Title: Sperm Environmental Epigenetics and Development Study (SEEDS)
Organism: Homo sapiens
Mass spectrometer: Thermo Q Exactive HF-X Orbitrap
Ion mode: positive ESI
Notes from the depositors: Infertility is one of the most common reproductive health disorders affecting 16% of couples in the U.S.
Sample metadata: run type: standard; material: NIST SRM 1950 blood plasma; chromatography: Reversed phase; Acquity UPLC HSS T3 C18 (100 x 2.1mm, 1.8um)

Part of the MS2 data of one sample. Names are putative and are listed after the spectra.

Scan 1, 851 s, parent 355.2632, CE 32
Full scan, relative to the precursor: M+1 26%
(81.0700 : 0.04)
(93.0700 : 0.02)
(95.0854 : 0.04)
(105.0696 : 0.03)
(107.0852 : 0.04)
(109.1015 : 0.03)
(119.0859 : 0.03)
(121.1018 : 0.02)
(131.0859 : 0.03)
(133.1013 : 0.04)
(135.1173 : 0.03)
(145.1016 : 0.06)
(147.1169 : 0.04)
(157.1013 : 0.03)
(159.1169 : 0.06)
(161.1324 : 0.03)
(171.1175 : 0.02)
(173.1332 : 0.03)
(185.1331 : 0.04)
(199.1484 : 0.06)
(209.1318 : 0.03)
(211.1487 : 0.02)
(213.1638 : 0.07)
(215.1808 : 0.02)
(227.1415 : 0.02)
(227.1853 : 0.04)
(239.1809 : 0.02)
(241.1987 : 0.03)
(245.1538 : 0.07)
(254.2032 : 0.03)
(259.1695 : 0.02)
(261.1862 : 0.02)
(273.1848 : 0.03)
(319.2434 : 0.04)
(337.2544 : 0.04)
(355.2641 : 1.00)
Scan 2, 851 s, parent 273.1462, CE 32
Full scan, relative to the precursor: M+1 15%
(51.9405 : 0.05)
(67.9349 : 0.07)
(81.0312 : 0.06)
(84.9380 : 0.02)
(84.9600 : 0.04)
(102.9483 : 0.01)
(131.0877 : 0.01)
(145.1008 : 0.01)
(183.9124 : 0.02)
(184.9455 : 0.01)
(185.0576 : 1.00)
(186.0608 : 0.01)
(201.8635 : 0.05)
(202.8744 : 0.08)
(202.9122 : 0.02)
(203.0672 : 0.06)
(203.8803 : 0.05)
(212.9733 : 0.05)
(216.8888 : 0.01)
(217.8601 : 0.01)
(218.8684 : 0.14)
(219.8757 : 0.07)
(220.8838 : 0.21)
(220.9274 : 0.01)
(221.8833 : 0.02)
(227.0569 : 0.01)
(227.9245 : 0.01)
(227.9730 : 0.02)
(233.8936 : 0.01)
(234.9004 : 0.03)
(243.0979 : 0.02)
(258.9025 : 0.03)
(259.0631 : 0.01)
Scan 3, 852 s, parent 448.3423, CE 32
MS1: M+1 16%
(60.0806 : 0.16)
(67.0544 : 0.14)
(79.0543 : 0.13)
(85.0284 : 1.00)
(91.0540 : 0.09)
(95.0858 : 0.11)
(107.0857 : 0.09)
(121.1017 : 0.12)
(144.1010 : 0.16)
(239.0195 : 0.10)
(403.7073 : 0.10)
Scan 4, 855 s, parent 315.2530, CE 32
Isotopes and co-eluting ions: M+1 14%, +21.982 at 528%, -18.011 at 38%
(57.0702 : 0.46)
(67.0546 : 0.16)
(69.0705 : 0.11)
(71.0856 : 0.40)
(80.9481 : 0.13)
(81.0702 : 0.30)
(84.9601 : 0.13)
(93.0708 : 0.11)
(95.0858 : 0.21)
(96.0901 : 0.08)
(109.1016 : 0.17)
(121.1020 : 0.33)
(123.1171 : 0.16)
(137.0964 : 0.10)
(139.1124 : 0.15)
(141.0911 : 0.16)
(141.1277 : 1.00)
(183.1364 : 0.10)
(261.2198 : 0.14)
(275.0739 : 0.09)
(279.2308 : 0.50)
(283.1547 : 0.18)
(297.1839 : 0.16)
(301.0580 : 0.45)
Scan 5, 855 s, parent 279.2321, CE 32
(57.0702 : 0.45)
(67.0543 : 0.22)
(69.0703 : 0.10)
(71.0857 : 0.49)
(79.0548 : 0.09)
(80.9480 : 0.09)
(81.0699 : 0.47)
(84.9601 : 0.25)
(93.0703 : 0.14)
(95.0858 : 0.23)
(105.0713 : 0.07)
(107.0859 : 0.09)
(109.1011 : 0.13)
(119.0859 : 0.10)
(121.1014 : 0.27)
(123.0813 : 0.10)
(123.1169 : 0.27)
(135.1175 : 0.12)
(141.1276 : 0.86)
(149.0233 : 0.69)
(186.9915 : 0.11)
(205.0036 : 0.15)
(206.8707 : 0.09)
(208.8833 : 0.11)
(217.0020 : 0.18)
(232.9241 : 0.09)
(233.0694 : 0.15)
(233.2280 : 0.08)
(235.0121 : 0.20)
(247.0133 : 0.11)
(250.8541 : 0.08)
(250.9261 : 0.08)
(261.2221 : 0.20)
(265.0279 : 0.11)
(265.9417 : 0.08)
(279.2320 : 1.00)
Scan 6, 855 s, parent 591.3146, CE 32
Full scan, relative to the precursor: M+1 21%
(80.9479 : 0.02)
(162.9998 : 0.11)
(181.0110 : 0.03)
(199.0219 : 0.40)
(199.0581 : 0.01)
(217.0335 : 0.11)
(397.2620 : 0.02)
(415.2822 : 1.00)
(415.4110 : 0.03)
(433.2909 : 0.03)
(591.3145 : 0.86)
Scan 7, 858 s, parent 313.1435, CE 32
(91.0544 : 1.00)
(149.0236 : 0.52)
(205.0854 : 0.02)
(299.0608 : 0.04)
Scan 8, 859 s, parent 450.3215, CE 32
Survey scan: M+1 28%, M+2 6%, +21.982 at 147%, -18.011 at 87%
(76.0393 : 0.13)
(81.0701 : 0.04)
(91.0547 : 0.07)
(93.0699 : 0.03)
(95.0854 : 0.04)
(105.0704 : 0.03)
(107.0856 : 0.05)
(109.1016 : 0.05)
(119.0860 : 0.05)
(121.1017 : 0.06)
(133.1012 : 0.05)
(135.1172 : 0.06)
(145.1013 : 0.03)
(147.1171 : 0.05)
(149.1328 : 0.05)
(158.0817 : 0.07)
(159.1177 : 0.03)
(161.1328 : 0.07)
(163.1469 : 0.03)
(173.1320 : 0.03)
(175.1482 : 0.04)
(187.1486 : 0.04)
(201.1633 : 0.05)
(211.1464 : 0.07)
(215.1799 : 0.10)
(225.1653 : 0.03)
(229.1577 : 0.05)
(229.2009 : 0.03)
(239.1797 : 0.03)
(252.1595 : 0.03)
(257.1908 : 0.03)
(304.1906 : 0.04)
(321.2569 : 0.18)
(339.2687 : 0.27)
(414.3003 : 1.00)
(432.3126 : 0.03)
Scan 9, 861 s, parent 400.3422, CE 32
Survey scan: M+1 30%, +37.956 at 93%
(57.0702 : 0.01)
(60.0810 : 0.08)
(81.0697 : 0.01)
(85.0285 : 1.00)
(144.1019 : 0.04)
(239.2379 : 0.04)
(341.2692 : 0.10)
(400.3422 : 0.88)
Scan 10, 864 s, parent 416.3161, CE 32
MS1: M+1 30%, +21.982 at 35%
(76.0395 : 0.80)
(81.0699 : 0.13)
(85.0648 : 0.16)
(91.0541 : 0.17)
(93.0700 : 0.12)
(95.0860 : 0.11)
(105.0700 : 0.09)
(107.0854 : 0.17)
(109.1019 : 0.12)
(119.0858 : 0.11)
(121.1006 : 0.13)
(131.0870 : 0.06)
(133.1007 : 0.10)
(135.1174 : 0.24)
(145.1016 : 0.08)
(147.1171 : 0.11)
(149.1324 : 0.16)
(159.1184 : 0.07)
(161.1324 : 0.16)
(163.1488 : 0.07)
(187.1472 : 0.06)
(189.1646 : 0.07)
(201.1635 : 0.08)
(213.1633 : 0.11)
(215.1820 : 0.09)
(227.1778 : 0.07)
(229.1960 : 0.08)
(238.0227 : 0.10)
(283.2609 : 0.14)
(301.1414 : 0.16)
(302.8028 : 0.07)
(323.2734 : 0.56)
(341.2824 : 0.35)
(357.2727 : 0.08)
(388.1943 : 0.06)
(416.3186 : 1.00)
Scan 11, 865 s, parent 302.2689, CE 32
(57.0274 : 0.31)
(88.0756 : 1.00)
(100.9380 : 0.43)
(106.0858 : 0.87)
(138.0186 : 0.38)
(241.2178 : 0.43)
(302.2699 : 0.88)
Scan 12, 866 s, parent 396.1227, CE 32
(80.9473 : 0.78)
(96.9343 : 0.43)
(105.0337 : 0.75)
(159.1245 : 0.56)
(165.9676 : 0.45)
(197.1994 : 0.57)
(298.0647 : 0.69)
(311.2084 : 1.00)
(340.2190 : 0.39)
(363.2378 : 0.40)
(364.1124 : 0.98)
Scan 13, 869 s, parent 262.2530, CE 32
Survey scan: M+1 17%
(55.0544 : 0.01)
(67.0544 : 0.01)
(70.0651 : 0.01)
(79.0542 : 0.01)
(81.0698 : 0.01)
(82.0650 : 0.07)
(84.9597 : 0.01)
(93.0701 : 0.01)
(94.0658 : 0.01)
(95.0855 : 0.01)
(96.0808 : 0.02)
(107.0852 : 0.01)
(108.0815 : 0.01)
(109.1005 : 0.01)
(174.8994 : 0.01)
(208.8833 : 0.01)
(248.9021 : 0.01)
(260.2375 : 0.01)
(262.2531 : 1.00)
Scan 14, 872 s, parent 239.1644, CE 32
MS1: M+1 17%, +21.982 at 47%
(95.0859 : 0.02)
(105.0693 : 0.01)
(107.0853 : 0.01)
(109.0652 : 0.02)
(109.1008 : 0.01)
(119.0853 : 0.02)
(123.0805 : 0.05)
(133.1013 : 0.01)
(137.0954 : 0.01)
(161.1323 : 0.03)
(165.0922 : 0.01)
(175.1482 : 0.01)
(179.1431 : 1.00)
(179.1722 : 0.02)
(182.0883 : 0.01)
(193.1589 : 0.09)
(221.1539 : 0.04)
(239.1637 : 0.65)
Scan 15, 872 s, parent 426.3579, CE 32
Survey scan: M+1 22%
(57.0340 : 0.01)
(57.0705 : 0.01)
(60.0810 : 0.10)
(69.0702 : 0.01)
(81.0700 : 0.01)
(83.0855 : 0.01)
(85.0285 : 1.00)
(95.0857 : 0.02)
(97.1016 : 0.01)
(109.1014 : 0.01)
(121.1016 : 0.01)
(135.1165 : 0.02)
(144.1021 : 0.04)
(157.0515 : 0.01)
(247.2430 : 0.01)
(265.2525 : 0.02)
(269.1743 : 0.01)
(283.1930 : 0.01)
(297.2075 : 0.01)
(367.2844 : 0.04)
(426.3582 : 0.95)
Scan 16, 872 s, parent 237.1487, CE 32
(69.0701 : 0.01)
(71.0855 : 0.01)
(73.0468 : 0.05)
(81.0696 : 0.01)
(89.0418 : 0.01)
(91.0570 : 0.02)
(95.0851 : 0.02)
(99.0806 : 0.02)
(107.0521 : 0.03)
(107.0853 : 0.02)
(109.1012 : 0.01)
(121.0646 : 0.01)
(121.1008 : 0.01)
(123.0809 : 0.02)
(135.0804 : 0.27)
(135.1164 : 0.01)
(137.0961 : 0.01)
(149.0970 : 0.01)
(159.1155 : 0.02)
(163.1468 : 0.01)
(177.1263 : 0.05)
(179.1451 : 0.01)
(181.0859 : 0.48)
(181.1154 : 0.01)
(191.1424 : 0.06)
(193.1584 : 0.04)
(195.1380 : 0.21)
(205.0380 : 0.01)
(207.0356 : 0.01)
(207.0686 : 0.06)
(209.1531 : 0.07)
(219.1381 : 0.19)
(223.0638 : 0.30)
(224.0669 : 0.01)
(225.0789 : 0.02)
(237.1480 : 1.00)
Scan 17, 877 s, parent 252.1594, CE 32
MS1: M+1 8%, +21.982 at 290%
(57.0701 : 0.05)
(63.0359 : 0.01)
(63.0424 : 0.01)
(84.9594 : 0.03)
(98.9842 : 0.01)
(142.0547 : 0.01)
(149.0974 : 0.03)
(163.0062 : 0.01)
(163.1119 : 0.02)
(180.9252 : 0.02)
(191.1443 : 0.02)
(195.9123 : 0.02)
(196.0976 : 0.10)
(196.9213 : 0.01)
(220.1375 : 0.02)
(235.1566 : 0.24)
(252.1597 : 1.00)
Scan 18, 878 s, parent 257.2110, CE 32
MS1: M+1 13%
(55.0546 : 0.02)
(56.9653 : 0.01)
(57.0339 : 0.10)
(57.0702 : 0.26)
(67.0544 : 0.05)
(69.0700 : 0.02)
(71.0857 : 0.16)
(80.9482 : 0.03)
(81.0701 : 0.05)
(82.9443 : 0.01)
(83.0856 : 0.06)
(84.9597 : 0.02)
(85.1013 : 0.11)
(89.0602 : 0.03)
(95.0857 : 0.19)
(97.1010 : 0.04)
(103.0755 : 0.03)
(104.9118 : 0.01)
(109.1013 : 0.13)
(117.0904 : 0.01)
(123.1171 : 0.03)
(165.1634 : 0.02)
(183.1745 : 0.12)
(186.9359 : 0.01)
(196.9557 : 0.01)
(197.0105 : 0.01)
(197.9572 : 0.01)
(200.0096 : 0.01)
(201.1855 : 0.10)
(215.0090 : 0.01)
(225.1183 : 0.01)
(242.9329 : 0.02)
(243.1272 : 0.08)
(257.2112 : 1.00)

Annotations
1 (355.2632): The ion is C24H35O2+.
Annotated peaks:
81.0700 = C6H9+
93.0700 = C7H9+
95.0854 = C7H11+
105.0696 = C8H9+
107.0852 = C8H11+
109.1015 = C8H13+
119.0859 = C9H11+
121.1018 = C9H13+
131.0859 = C10H11+
133.1013 = C10H13+
135.1173 = C10H15+
145.1016 = C11H13+
147.1169 = C11H15+
157.1013 = C12H13+
159.1169 = C12H15+
161.1324 = C12H17+
171.1175 = C13H15+
173.1332 = C13H17+
185.1331 = C14H17+
199.1484 = C15H19+
209.1318 = C16H17+
211.1487 = C16H19+
213.1638 = C16H21+
245.1538 = C16H21O2+
254.2032 = C19H26+•
259.1695 = C17H23O2+ (loss of C7H12)
273.1848 = C18H25O2+ (loss of C6H10)
319.2434 = C24H31+ (loss of 2 H2O)
355.2641 = C24H35O2+ precursor
2 (273.1462): Unknown.
3 (448.3423): [M+H]+ of C27H45NO4. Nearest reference: CAR 20:4; the fit is partial. The chain is known only by its carbons and double bonds.
Annotated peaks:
60.0806 = C3H10N+
67.0544 = C5H7+
79.0543 = C6H7+
85.0284 = C4H5O2+
91.0540 = C7H7+
95.0858 = C7H11+
107.0857 = C8H11+
121.1017 = C9H13+
4 (315.2530): Ion C18H35O4+, likely [M+H]+ of C18H34O4; structure open.
Annotated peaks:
57.0702 = C4H9+
67.0546 = C5H7+
69.0705 = C5H9+
71.0856 = C5H11+
81.0702 = C6H9+
93.0708 = C7H9+
95.0858 = C7H11+
109.1016 = C8H13+
121.1020 = C9H13+
123.1171 = C9H15+
137.0964 = C9H13O+
139.1124 = C9H15O+
141.0911 = C8H13O2+
141.1277 = C9H17O+
Chance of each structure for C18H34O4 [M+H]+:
8-hydroxy-8-(3-octyloxiran-2-yl)octanoic acid, CCCCCCCCC1OC1C(O)CCCCCCC(=O)O (0.24)
not listed (0.76)
5 (279.2321): The ion is C18H31O2+.
Annotated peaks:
57.0702 = C4H9+
67.0543 = C5H7+
69.0703 = C5H9+
71.0857 = C5H11+
79.0548 = C6H7+
81.0699 = C6H9+
93.0703 = C7H9+
95.0858 = C7H11+
107.0859 = C8H11+
109.1011 = C8H13+
119.0859 = C9H11+
121.1014 = C9H13+
123.0813 = C8H11O+
123.1169 = C9H15+
135.1175 = C10H15+
141.1276 = C9H17O+
261.2221 = C18H29O+ (loss of H2O)
279.2320 = C18H31O2+ precursor
6 (591.3146): Ion C30H48NaO10+, likely [M+Na]+ of C30H48O10; structure open.
Annotated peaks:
162.9998 = C6H4NaO4+
199.0219 = C6H8NaO6+
217.0335 = C8H9O7+
415.2822 = C24H40NaO4+
591.3145 = C30H48NaO10+ precursor
Chance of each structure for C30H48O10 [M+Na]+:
chenodeoxycholoyl-24-O-(beta-glucuronate), CC(CCC(=O)OC1OC(C(=O)O)C(O)C(O)C1O)C1CCC2C3C(O)CC4CC(O)CCC4(C)C3CCC12C (0.18)
hyodeoxycholate 6-O-(beta-glucuronate), CC(CCC(=O)O)C1CCC2C3CC(OC4OC(C(=O)O)C(O)C(O)C4O)C4CC(O)CCC4(C)C3CCC12C (0.10)
CC(CCC(=O)O)C1CCC2C3C(O)CC4CC(OC5OC(C(=O)O)C(O)C(O)C5O)CCC4(C)C3CCC12C (0.07)
deoxycholoyl-24-O-(beta-glucuronate), CC(CCC(=O)OC1OC(C(=O)O)C(O)C(O)C1O)C1CCC2C3CCC4CC(O)CCC4(C)C3CC(O)C12C (0.07)
not listed (0.58)
7 (313.1435): [M+H]+ of C19H20O4: Benzyl butyl phthalate, CCCCOC(=O)c1ccccc1C(=O)OCc1ccccc1, or an isomer much like it.
Annotated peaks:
91.0544 = C7H7+
149.0236 = C8H5O3+
Chance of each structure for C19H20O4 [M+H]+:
Benzyl butyl phthalate, CCCCOC(=O)c1ccccc1C(=O)OCc1ccccc1 (0.91)
not listed (0.09)
8 (450.3215): [M+H]+ of C26H43NO5: Glycoursodeoxycholic acid, CC(CCC(=O)NCC(=O)O)C1CCC2C3C(O)CC4CC(O)CCC4(C)C3CCC12C, or an isomer much like it.
Annotated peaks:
76.0393 = C2H6NO2+
81.0701 = C6H9+
91.0547 = C7H7+
107.0856 = C8H11+
109.1016 = C8H13+
119.0860 = C9H11+
121.1017 = C9H13+
133.1012 = C10H13+
135.1172 = C10H15+
147.1171 = C11H15+
149.1328 = C11H17+
158.0817 = C7H12NO3+
161.1328 = C12H17+
175.1482 = C13H19+
201.1633 = C15H21+
215.1799 = C16H23+
321.2569 = C24H33+
339.2687 = C24H35O+
414.3003 = C26H40NO3+ (loss of 2 H2O)
Chance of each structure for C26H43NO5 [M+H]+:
glycodeoxycholic acid, CC(CCC(=O)NCC(=O)O)C1CCC2C3CCC4CC(O)CCC4(C)C3CC(O)C12C (0.30)
Glycoursodeoxycholic acid, CC(CCC(=O)NCC(=O)O)C1CCC2C3C(O)CC4CC(O)CCC4(C)C3CCC12C (0.11)
not listed (0.59)
9 (400.3422): The ion is C23H46NO4+.
Annotated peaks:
60.0810 = C3H10N+
85.0285 = C4H5O2+
341.2692 = C20H37O4+ (loss of C3H9N)
400.3422 = C23H46NO4+ precursor
10 (416.3161): [M+H-H2O]+ of C26H43NO4: Glycolithocholic acid, CC(CCC(=O)NCC(=O)O)C1CCC2C3CCC4CC(O)CCC4(C)C3CCC12C, or an isomer much like it. Class: Steroids and steroid derivatives.
Annotated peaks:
76.0395 = C2H6NO2+
81.0699 = C6H9+
85.0648 = C5H9O+
91.0541 = C7H7+
93.0700 = C7H9+
95.0860 = C7H11+
105.0700 = C8H9+
107.0854 = C8H11+
109.1019 = C8H13+
119.0858 = C9H11+
121.1006 = C9H13+
133.1007 = C10H13+
135.1174 = C10H15+
145.1016 = C11H13+
147.1171 = C11H15+
149.1324 = C11H17+
161.1324 = C12H17+
163.1488 = C12H19+
189.1646 = C14H21+
201.1635 = C15H21+
213.1633 = C16H21+
229.1960 = C17H25+
323.2734 = C24H35+ (loss of C2H7NO3)
416.3186 = C26H42NO3+ precursor
Chance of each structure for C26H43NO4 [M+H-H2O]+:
Glycolithocholic acid, CC(CCC(=O)NCC(=O)O)C1CCC2C3CCC4CC(O)CCC4(C)C3CCC12C (0.40)
not listed (0.60)
11 (302.2689): Ion C17H36NO3+, likely [M+H]+ of C17H35NO3; structure open.
Annotated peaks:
88.0756 = C4H10NO+
106.0858 = C4H12NO2+
302.2699 = C17H36NO3+ precursor
Chance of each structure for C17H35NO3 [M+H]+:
N,N-bis(2-hydroxyethyl)tridecanamide, CCCCCCCCCCCCC(=O)N(CCO)CCO (0.48)
2-(2-hydroxyethylamino)ethyl tridecanoate, CCCCCCCCCCCCC(=O)OCCNCCO (0.06)
not listed (0.46)
12 (396.1227): Unknown.
13 (262.2530): The ion is C18H32N+.
Annotated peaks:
55.0544 = C4H7+
67.0544 = C5H7+
70.0651 = C4H8N+
79.0542 = C6H7+
81.0698 = C6H9+
82.0650 = C5H8N+
93.0701 = C7H9+
94.0658 = C6H8N+
95.0855 = C7H11+
96.0808 = C6H10N+
107.0852 = C8H11+
108.0815 = C7H10N+
109.1005 = C8H13+
262.2531 = C18H32N+ precursor
14 (239.1644): Ion C14H23O3+, likely [M+H]+ of C14H22O3; structure open.
Annotated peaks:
123.0805 = C8H11O+
179.1431 = C12H19O+ (loss of C2H4O2)
193.1589 = C13H21O+ (loss of CH2O2)
221.1539 = C14H21O2+ (loss of H2O)
239.1637 = C14H23O3+ precursor
Chance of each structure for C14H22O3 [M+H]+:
3,4-Dimethyl-5-pentyl-2-furanpropanoic acid, CCCCCc1oc(CCC(=O)O)c(C)c1C (0.30)
2-(4-ethyl-2-oxo-3-pentylcyclopent-3-en-1-yl)acetic acid, CCCCCC1=C(CC)CC(CC(=O)O)C1=O (0.05)
not listed (0.65)
15 (426.3579): The ion is C25H48NO4+.
Annotated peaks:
60.0810 = C3H10N+
85.0285 = C4H5O2+
144.1021 = C7H14NO2+
367.2844 = C22H39O4+ (loss of C3H9N)
426.3582 = C25H48NO4+ precursor
16 (237.1487): The ion is C14H21O3+.
Annotated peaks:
95.0851 = C7H11+
123.0809 = C8H11O+
135.0804 = C9H11O+
181.0859 = C10H13O3+ (loss of C4H8)
191.1424 = C13H19O+ (loss of CH2O2)
193.1584 = C13H21O+ (loss of CO2)
195.1380 = C12H19O2+ (loss of C2H2O)
209.1531 = C13H21O2+ (loss of CO)
219.1381 = C14H19O2+ (loss of H2O)
237.1480 = C14H21O3+ precursor
17 (252.1594): [M+H]+ of 2,6-Di-tert-butyl-4-nitrophenol (C14H21NO3); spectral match. CC(C)(C)c1cc([N+](=O)[O-])cc(C(C)(C)C)c1O.
Annotated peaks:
57.0701 = C4H9+ from *C(C)(C)C
163.1119 = C11H15O+ (loss of C3H7NO2)
196.0976 = C10H14NO3+ from *c1cc([N+](=O)[O-])cc(C(C)(C)C)c1O
235.1566 = C14H21NO2+•
252.1597 = C14H22NO3+ precursor
18 (257.2110): The ion is C15H29O3+.
Annotated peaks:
55.0546 = C4H7+
57.0339 = C3H5O+
57.0702 = C4H9+
67.0544 = C5H7+
69.0700 = C5H9+
71.0857 = C5H11+
81.0701 = C6H9+
83.0856 = C6H11+
85.1013 = C6H13+
95.0857 = C7H11+
97.1010 = C7H13+
103.0755 = C5H11O2+
109.1013 = C8H13+
117.0904 = C6H13O2+
123.1171 = C9H15+
165.1634 = C12H21+ (loss of C3H8O3)
183.1745 = C12H23O+ (loss of C3H6O2)
201.1855 = C12H25O2+ (loss of C3H4O)
257.2112 = C15H29O3+ precursor
